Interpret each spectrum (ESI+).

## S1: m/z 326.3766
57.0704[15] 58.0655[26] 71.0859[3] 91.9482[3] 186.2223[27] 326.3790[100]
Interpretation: Didecyl-dimethylammonium, CCCCCCCCCC[N+](C)(C)CCCCCCCCCC or a close isomer (C22H48N, [M]+). Likely class: Organonitrogen compounds. Estimated probability 0.96. Elutes at 3.1 min. Energy setting: 53.
Possible structures for C22H48N [M]+ (probability): Didecyl-dimethylammonium, CCCCCCCCCC[N+](C)(C)CCCCCCCCCC (96%); not listed (4%)
Peak formulas, by exact mass: m/z 326.3790 precursor; m/z 186.2223 C12H28N+ (loss of C10H20); m/z 71.0859 C5H11+; m/z 58.0655 C3H8N+; m/z 57.0704 C4H9+

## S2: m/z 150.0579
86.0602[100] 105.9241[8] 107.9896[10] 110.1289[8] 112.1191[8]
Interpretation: Ion formula C5H12NO2S+; adduct and structure open. Estimated probability 0.96. Elutes at 2.5 min. Energy setting: 53.
Peak formulas, by exact mass: m/z 86.0602 C4H8NO+ (loss of CH4OS)

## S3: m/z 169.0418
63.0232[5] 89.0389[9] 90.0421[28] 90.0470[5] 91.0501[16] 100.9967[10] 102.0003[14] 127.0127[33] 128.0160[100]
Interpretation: No annotation. Elutes at 2.0 min. Energy setting: 53.

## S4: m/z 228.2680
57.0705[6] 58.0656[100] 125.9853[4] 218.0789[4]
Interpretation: Ion formula C15H34N+; adduct and structure open. Likely class: Organonitrogen compounds. Estimated probability 1.00. Elutes at 3.8 min. Energy setting: 53.
Peak formulas, by exact mass: m/z 58.0656 C3H8N+ (loss of C12H26); m/z 57.0705 C4H9+ (loss of C11H25N)

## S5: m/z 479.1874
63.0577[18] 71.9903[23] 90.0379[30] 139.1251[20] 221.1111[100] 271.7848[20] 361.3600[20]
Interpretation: No annotation. Elutes at 4.0 min. Energy setting: 53.

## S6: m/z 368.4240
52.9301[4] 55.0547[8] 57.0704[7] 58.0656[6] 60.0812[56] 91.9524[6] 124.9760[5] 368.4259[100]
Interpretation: Ion formula C25H54N+; adduct and structure open. Likely class: Organonitrogen compounds. Estimated probability 0.99. Elutes at 3.4 min. Energy setting: 53.
Peak formulas, by exact mass: m/z 368.4259 precursor; m/z 60.0812 C3H10N+; m/z 58.0656 C3H8N+; m/z 57.0704 C4H9+; m/z 55.0547 C4H7+

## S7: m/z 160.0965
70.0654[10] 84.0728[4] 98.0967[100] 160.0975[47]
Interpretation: Ion formula C7H14NO3+; adduct and structure open. Estimated probability 0.98. Elutes at 2.4 min. Energy setting: 53.
Peak formulas, by exact mass: m/z 160.0975 precursor; m/z 98.0967 C6H12N+ (loss of CH2O3); m/z 70.0654 C4H8N+ (loss of C3H6O3)

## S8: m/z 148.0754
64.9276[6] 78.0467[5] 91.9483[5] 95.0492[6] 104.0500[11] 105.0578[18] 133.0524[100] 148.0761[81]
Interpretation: Ion C9H10NO+, likely [M+H]+ of C9H9NO; structure open. Likely class: Indoles and derivatives. Estimated probability 0.98. Elutes at 2.9 min. Energy setting: 53.
Peak formulas, by exact mass: m/z 148.0761 precursor; m/z 133.0524 C8H7NO+•; m/z 105.0578 C7H7N+•; m/z 104.0500 C7H6N+ (loss of C2H4O); m/z 95.0492 C6H7O+ (loss of C3H3N)

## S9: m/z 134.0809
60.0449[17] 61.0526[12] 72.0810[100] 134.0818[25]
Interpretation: Ion formula C5H12NO3+; adduct and structure open. Estimated probability 1.00. Elutes at 2.4 min. Energy setting: 53.
Peak formulas, by exact mass: m/z 134.0818 precursor; m/z 72.0810 C4H10N+ (loss of CH2O3); m/z 60.0449 C2H6NO+ (loss of C3H6O2)

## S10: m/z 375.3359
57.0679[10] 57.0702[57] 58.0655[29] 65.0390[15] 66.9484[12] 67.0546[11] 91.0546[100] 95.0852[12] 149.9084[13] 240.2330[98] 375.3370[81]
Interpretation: Ion C24H43N2O+, likely [M]+ of C24H43N2O; structure open. Likely class: Benzene and substituted derivatives. Estimated probability 0.80. Elutes at 4.3 min. Energy setting: 53.
Possible structures for C24H43N2O [M]+ (probability): benzyl-[3-(dodecanoylamino)propyl]-dimethylazanium, CCCCCCCCCCCC(=O)NCCC[N+](C)(C)Cc1ccccc1 (47%); benzyl-dimethyl-[2-(tridecanoylamino)ethyl]azanium, CCCCCCCCCCCCC(=O)NCC[N+](C)(C)Cc1ccccc1 (14%); benzyl-[2-(dodecanoylamino)propyl]-dimethylazanium, CCCCCCCCCCCC(=O)NC(C)C[N+](C)(C)Cc1ccccc1 (10%); not listed (29%)
Peak formulas, by exact mass: m/z 375.3370 precursor; m/z 240.2330 C15H30NO+ (loss of C9H13N); m/z 95.0852 C7H11+; m/z 91.0546 C7H7+; m/z 67.0546 C5H7+; m/z 65.0390 C5H5+; m/z 58.0655 C3H8N+; m/z 57.0702 C4H9+

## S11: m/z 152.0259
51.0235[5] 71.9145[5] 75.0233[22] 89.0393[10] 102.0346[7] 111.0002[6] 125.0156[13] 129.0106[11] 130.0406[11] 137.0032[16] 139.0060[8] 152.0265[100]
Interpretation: Level 4: C8H7ClN+. Elutes at 3.3 min. Energy setting: 53.
Peak formulas, by exact mass: m/z 152.0265 precursor; m/z 137.0032 C7H4ClN+•; m/z 125.0156 C7H6Cl+ (loss of HCN); m/z 111.0002 C6H4Cl+ (loss of C2H3N); m/z 102.0346 C7H4N+ (loss of CH3Cl); m/z 89.0393 C7H5+ (loss of CH2ClN); m/z 51.0235 C4H3+ (loss of C4H4ClN)

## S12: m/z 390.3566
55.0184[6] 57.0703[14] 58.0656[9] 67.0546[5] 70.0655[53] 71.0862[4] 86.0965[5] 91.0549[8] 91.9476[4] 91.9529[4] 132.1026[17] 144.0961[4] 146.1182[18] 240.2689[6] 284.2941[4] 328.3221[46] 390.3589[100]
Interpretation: Ion formula C22H48NO4+; adduct and structure open. Estimated probability 0.94. Elutes at 4.2 min. Energy setting: 53.
Peak formulas, by exact mass: m/z 390.3589 precursor; m/z 328.3221 C20H42NO2+ (loss of C2H6O2); m/z 240.2689 C16H34N+ (loss of C6H14O4); m/z 146.1182 C7H16NO2+; m/z 132.1026 C6H14NO2+; m/z 91.0549 C7H7+; m/z 86.0965 C5H12N+; m/z 71.0862 C5H11+; m/z 70.0655 C4H8N+; m/z 67.0546 C5H7+; m/z 58.0656 C3H8N+; m/z 57.0703 C4H9+; m/z 55.0184 C3H3O+

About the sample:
Organism or sample type: Rattus norvegicus
Mass spectrometer: Thermo Q Exactive Orbitrap
Preparation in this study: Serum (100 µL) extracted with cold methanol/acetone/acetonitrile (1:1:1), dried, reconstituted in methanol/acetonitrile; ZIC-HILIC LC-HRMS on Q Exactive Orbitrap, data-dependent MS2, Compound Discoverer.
Material: serum
Time: 3 weeks treatment
Treatment: fluoxetine
Dose: 15 mg/kg/day
Health: control (group housed)
Study: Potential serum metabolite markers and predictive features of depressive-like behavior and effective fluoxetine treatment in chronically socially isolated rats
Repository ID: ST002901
